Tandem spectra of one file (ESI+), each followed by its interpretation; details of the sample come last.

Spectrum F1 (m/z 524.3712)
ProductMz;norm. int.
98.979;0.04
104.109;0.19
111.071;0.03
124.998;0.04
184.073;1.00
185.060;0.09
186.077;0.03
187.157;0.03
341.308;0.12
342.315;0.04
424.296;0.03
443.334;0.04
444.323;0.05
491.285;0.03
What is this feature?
The ion is C26H55NO7P+. Likely class: Glycerophospholipids. Observed at 7.0 min.
Peaks:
  104.109 = C5H14NO+
  184.073 = C5H15NO4P+
  185.060 = C12H9O2+
  444.323 = C24H47NO4P+ (C2H8O3 lost)

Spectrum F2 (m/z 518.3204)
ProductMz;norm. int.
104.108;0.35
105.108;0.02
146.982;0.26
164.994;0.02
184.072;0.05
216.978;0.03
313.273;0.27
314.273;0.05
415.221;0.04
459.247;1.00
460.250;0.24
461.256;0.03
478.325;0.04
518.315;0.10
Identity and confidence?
[M+Na]+ of LPC 16:0, C24H50NO7P. Observed at 5.9 min.
Peaks:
  104.108 = C5H14NO+
  146.982 = C2H5NaO4P+
  313.273 = C19H37O3+
  459.247 = C21H41NaO7P+ (C3H9N lost)

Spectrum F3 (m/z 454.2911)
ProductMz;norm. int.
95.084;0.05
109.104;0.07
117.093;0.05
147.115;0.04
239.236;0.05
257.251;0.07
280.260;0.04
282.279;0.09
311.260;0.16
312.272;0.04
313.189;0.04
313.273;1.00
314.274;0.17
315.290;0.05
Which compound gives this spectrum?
Level 3: LPE 16:0 | C21H44NO7P | [M+H]+. Observed at 5.7 min.
Peaks:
  239.236 = C16H31O+
  282.279 = C18H36NO+
  311.260 = C19H35O3+
  313.273 = C19H37O3+
  315.290 = C19H39O3+

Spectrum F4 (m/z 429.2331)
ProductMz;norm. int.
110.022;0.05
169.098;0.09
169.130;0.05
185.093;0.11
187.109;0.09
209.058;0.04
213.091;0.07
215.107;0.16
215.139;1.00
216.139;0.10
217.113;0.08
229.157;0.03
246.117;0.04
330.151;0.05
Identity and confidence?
C19H33N4O7+; most likely C19H32N4O7 as [M+H]+. No structure assigned. Likely class: Polypeptides. Observed at 1.6 min.
Peaks:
  169.098 = C8H13N2O2+
  185.093 = C8H13N2O3+
  187.109 = C8H15N2O3+
  213.091 = C14H13O2+
  215.107 = C14H15O2+
  215.139 = C10H19N2O3+
  216.139 = C14H18NO+
Ranked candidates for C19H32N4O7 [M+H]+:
  CC(C)C(N)C(=O)NC(CC(=O)O)C(=O)N1CCCC1C(=O)NC(C(=O)O)C(C)C (in silico), p=16%
  something else, p=84%

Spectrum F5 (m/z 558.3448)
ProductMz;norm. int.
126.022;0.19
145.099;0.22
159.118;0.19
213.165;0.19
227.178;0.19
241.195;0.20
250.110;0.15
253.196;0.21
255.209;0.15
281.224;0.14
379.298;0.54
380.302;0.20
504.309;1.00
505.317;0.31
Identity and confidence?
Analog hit: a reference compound | CC(CCC(=O)NCCS(=O)(=O)O)C1C(O)CC2C3C(O)CC4CC(O)CCC4(C)C3CCC21C | [M+H]+ | delta +42.0470 | +C3H6. So [M+H]+ of C29H51NO7S. The scaffold is a hypothesis. Observed at 4.3 min.
Peaks:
  126.022 = C2H8NO3S+
  159.118 = C12H15+
  227.178 = C17H23+
  241.195 = C18H25+
  253.196 = C19H25+
  255.209 = C19H27+
  281.224 = C21H29+
  379.298 = C27H39O+
  505.317 = C26H49O7S+ (C3H3N lost)

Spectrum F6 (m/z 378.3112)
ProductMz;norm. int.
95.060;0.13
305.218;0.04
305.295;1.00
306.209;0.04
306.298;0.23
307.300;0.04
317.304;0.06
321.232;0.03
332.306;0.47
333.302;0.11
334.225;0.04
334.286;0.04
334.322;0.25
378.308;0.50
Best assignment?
C22H40N3O2+; most likely C22H39N3O2 as [M+H]+. No structure assigned. Observed at 5.0 min.
Peaks:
  95.060 = C5H7N2+
  305.295 = C20H37N2+ (C2H3NO2 lost)
  332.306 = C21H38N3+ (CH2O2 lost)
  334.286 = C20H36N3O+ (C2H4O lost)
  334.322 = C21H40N3+ (CO2 lost)
  378.308 = C22H40N3O2+ (precursor)
Ranked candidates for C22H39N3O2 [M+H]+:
  CCCCCCCCCCCCCCCC1NC(C(=O)O)Cc2[nH]cnc21 (in silico), p=19%
  something else, p=81%

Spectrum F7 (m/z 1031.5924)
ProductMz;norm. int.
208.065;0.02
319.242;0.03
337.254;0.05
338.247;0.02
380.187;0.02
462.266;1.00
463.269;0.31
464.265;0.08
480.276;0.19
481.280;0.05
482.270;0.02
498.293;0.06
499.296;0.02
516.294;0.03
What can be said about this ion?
The ion is C52H91N2O14S2+. Likely class: Steroids and steroid derivatives. Observed at 3.8 min.
Ranked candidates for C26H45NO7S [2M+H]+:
  Taurocholic acid, CC(CCC(=O)NCCS(=O)(=O)O)C1CCC2C3C(O)CC4CC(O)CCC4(C)C3CC(O)C12C, p=30%
  CC1CC(O)CC2CC(O)C3C(CC(O)C4(C)C(C(C)CCC(=O)NCCS(=O)(=O)O)CCC34)C12, p=3%
  something else, p=67%

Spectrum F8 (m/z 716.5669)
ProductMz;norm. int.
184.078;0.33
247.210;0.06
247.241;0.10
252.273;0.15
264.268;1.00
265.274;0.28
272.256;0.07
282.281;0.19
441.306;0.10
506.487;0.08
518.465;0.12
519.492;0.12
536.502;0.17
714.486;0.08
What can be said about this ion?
C40H78NO9+; most likely C40H77NO9 as [M+H]+. No structure assigned. Likely class: Sphingolipids. Observed at 8.5 min.
Peaks:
  247.241 = C18H31+
  264.268 = C18H34N+
  272.256 = C16H34NO2+
  282.281 = C18H36NO+
  441.306 = C21H45O9+
  519.492 = C38H63+
  536.502 = C34H66NO3+

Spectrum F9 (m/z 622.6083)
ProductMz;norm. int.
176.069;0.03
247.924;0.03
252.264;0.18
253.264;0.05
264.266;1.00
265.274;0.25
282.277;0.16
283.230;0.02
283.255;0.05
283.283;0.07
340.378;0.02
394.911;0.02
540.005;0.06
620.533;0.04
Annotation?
Lipid: Cer 18:1;O2/22:0 (C40H79NO3, [M+H]+). Double-bond positions are not determined. Observed at 11.5 min.
Peaks:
  264.266 = C18H34N+
  282.277 = C18H36NO+

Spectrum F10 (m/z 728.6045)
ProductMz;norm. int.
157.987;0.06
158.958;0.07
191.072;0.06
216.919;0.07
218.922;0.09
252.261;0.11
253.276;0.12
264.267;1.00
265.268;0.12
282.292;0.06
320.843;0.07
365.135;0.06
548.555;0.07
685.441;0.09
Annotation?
Head-group and chain ions give hexosylceramide: HexCer 18:1;O2/18:0, C42H81NO8, [M+H]+. Double-bond positions are not determined. Observed at 9.1 min.
Peaks:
  191.072 = C11H11O3+
  264.267 = C18H34N+

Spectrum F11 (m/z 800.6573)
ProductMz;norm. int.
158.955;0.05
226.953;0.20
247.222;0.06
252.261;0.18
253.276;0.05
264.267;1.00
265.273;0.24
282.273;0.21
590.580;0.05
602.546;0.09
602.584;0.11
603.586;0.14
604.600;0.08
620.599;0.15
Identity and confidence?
C46H90NO9+; most likely C46H89NO9 as [M+H]+. No structure assigned. Observed at 10.1 min.
Peaks:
  264.267 = C18H34N+
  602.584 = C40H76NO2+
  603.586 = C44H75+
  604.600 = C40H78NO2+
  620.599 = C40H78NO3+

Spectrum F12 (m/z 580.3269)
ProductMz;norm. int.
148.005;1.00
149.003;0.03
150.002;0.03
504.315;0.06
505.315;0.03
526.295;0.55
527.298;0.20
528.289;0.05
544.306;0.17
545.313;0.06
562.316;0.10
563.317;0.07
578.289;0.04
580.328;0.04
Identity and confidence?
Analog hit: (((3a,7a,14a)-3,7,14-trihydroxy-24-oxocholan-24-yl)amino)ethanesulfonic acid | CC(CCC(=O)NCCS(=O)(=O)O)C1CCC2(O)C3C(O)CC4CC(O)CCC4(C)C3CCC12C | [M+Na]+ | delta +42.0470 | +C3H6. Ion C29H51NNaO7S+, neutral C29H51NO7S. The link is tentative. Observed at 4.9 min.
Peaks:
  149.003 = C6H6NaOS+
  562.316 = C29H49NNaO6S+ (H2O lost)
  580.328 = C29H51NNaO7S+ (precursor)

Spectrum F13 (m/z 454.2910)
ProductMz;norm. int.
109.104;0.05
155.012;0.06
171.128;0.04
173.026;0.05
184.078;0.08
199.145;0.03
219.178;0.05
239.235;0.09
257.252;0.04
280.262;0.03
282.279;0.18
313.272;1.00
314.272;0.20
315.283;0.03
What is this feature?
The ion is C21H45NO7P+. Likely class: Glycerophospholipids. Observed at 5.9 min.
Peaks:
  239.235 = C16H31O+
  282.279 = C18H36NO+
  313.272 = C19H37O3+

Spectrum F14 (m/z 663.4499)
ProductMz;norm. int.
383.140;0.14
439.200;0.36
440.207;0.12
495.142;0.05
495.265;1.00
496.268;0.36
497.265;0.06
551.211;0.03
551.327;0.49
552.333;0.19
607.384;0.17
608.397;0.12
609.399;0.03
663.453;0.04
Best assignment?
Putatively Tris(2,4-di-tert-butylphenyl)phosphate (C42H63O4P, [M+H]+): CC(C)(C)c1ccc(OP(=O)(Oc2ccc(C(C)(C)C)cc2C(C)(C)C)Oc2ccc(C(C)(C)C)cc2C(C)(C)C)c(C(C)(C)C)c1 Regioisomers cannot be ruled out by MS2. Belongs to Organic acids and derivatives > Organic phosphoric acids and derivatives. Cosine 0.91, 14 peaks. Observed at 9.7 min.
Peaks:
  383.140 = C22H24O4P+
  439.200 = C26H32O4P+
  495.265 = C30H40O4P+
  551.327 = C34H48O4P+
  663.453 = C42H64O4P+ (precursor)

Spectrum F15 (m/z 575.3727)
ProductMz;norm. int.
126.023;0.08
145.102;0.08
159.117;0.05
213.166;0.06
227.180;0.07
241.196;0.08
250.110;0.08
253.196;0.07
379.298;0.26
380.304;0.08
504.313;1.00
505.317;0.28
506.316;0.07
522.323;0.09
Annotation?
C29H55N2O7S+; most likely C29H51NO7S as [M+NH4]+. No structure assigned. Observed at 4.9 min.
Peaks:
  126.023 = C2H8NO3S+
  145.102 = C11H13+
  159.117 = C12H15+
  227.180 = C17H23+
  253.196 = C19H25+
  504.313 = C29H46NO4S+ (H9NO3 lost)
  522.323 = C29H48NO5S+ (2 H2O + NH3 lost)
Ranked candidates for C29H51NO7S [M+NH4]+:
  CC(CCCC(C)C1CCC2C3C(O)CC4CC(O)CCC4(C)C3CC(O)C12C)C(=O)NCCS(=O)(=O)O, p=47%
  something else, p=53%

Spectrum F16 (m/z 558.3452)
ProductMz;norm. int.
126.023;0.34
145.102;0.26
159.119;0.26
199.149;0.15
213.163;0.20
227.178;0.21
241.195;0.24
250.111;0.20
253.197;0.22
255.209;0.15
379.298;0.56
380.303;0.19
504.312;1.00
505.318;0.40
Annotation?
C29H52NO7S+; most likely C29H51NO7S as [M+H]+. No structure assigned. Likely class: Steroids and steroid derivatives. Observed at 4.3 min.
Peaks:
  126.023 = C2H8NO3S+
  145.102 = C11H13+
  159.119 = C12H15+
  199.149 = C15H19+
  213.163 = C16H21+
  227.178 = C17H23+
  241.195 = C18H25+
  250.111 = C10H20NO4S+
  255.209 = C19H27+
  379.298 = C27H39O+
  504.312 = C29H46NO4S+ (3 H2O lost)
Ranked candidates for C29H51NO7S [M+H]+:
  CC(CCCC(C)C1CCC2C3C(O)CC4CC(O)CCC4(C)C3CC(O)C12C)C(=O)NCCS(=O)(=O)O, p=44%
  something else, p=56%

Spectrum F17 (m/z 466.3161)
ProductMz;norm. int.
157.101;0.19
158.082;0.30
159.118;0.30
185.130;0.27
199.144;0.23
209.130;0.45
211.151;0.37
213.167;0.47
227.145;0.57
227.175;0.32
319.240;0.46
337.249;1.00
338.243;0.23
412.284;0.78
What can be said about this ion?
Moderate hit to glycocholic acid, CC(CCC(=O)NCC(=O)O)C1CCC2C3C(O)CC4CC(O)CCC4(C)C3CC(O)C12C; C26H43NO6 as [M+H]+. The formula is firmer than the structure. (Lipids and lipid-like molecules > Steroids and steroid derivatives). Observed at 4.6 min.
Peaks:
  157.101 = C12H13+
  158.082 = C7H12NO3+
  159.118 = C12H15+
  227.145 = C16H19O+
  319.240 = C24H31+
  412.284 = C26H38NO3+ (3 H2O lost)

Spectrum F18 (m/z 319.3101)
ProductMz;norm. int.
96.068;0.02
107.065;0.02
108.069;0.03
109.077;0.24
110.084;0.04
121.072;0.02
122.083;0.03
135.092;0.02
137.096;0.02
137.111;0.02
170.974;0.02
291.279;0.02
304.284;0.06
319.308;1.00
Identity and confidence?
The ion is C21H39N2+. Observed at 8.7 min.
Peaks:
  109.077 = C6H9N2+
  135.092 = C8H11N2+
  291.279 = C19H35N2+ (C2H4 lost)
  319.308 = C21H39N2+ (precursor)

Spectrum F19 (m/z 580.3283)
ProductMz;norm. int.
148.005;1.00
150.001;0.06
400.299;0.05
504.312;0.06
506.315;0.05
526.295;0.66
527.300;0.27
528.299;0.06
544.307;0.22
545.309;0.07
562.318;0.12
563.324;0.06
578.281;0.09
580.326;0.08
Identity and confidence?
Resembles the [M+Na]+ spectrum of (((3a,7a,14a)-3,7,14-trihydroxy-24-oxocholan-24-yl)amino)ethanesulfonic acid (CC(CCC(=O)NCCS(=O)(=O)O)C1CCC2(O)C3C(O)CC4CC(O)CCC4(C)C3CCC12C, m/z 538.2809); the precursor differs by +C3H6. So [M+Na]+ of C29H51NO7S. The link is tentative. Observed at 4.9 min.
Peaks:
  562.318 = C29H49NNaO6S+ (H2O lost)
  580.326 = C29H51NNaO7S+ (precursor)

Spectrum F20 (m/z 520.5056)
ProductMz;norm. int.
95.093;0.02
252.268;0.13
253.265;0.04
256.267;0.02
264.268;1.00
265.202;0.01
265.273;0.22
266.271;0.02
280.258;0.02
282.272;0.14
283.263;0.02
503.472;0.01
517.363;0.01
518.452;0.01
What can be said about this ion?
Level 3: Cer 18:1;O2/16:0 | C34H67NO3 | [M+H-H2O]+. Double-bond positions are not determined. Observed at 9.4 min.
Peaks:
  252.268 = C17H34N+
  264.268 = C18H34N+

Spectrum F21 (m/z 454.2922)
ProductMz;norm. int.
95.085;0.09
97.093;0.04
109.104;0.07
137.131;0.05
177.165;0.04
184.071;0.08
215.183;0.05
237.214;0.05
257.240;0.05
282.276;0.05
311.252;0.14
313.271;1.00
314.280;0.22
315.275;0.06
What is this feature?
The ion is C21H45NO7P+. Observed at 5.8 min.
Peaks:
  95.085 = C7H11+
  137.131 = C10H17+
  177.165 = C13H21+
  313.271 = C19H37O3+

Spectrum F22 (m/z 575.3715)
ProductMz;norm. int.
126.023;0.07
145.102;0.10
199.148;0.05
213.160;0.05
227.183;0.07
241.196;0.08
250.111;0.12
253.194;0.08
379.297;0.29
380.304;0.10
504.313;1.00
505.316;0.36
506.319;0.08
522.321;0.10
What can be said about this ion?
C29H55N2O7S+; most likely C29H51NO7S as [M+NH4]+. No structure assigned. Likely class: Steroids and steroid derivatives. Observed at 4.8 min.
Peaks:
  126.023 = C2H8NO3S+
  145.102 = C11H13+
  199.148 = C15H19+
  213.160 = C11H21N2O2+
  227.183 = C14H27S+
  250.111 = C10H20NO4S+
  504.313 = C29H46NO4S+ (H9NO3 lost)
  522.321 = C29H48NO5S+ (2 H2O + NH3 lost)
Ranked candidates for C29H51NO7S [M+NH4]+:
  CC(CCCC(C)C1CCC2C3C(O)CC4CC(O)CCC4(C)C3CC(O)C12C)C(=O)NCCS(=O)(=O)O, p=47%
  something else, p=53%

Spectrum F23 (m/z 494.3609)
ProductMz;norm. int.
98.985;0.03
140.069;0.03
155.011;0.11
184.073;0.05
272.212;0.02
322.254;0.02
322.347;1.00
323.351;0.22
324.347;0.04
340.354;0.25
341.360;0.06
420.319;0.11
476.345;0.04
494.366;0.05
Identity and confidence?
LPE O-20:1, C25H52NO6P, [M+H]+ (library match). Belongs to ether lysophosphatidylethanolamine. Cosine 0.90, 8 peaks. Observed at 7.1 min.
Peaks:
  322.347 = C22H44N+
  494.366 = C25H53NO6P+ (precursor)

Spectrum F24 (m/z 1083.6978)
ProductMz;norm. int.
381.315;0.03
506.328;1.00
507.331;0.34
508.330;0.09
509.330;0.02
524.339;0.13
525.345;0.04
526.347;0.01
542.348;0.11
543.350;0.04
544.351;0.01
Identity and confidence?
The ion is C58H103N2O12S2+. Likely class: Steroids and steroid derivatives. Observed at 5.5 min.
Ranked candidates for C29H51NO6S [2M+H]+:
  3alpha,7alpha-dihydroxy-5beta-cholestan-26-oyl taurine, CC(CCCC(C)C1CCC2C3C(O)CC4CC(O)CCC4(C)C3CCC12C)C(=O)NCCS(=O)(=O)O, p=30%
  something else, p=70%

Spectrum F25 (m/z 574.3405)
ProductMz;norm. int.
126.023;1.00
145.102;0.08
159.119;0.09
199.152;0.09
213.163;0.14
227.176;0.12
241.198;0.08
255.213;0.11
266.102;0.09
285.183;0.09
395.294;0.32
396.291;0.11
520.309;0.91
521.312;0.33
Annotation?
C29H52NO8S+; most likely C29H51NO8S as [M+H]+. No structure assigned. Likely class: Steroids and steroid derivatives. Observed at 4.6 min.
Peaks:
  126.023 = C2H8NO3S+
  145.102 = C11H13+
  159.119 = C12H15+
  199.152 = C12H23S+
  213.163 = C16H21+
  285.183 = C19H25O2+
  395.294 = C27H39O2+
  520.309 = C29H46NO5S+ (3 H2O lost)
Ranked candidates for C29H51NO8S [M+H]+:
  CC(CCCC(C)C1CC(O)C2C3CC(O)C4(O)CC(O)CCC4(C)C3CCC12C)C(=O)NCCS(=O)(=O)O, p=6%
  CC(CCCC(CO)C(=O)NCCS(=O)(=O)O)C1CCC2C3C(O)CC4CC(O)CCC4(C)C3CC(O)C12C (in silico), p=6%
  something else, p=88%

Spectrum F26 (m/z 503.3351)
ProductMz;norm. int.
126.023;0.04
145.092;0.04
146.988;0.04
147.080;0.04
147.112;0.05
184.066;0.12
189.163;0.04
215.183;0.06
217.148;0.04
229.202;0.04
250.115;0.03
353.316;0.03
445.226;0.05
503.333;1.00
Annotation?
No confident match or formula. Observed at 5.6 min.

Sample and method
Source given for the study: animalia
Mass spectrometer: maXis
Preparation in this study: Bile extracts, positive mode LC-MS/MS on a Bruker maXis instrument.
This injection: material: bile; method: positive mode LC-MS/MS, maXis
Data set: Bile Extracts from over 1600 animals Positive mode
Keywords: Bile Acids, Animals, Bile Salts
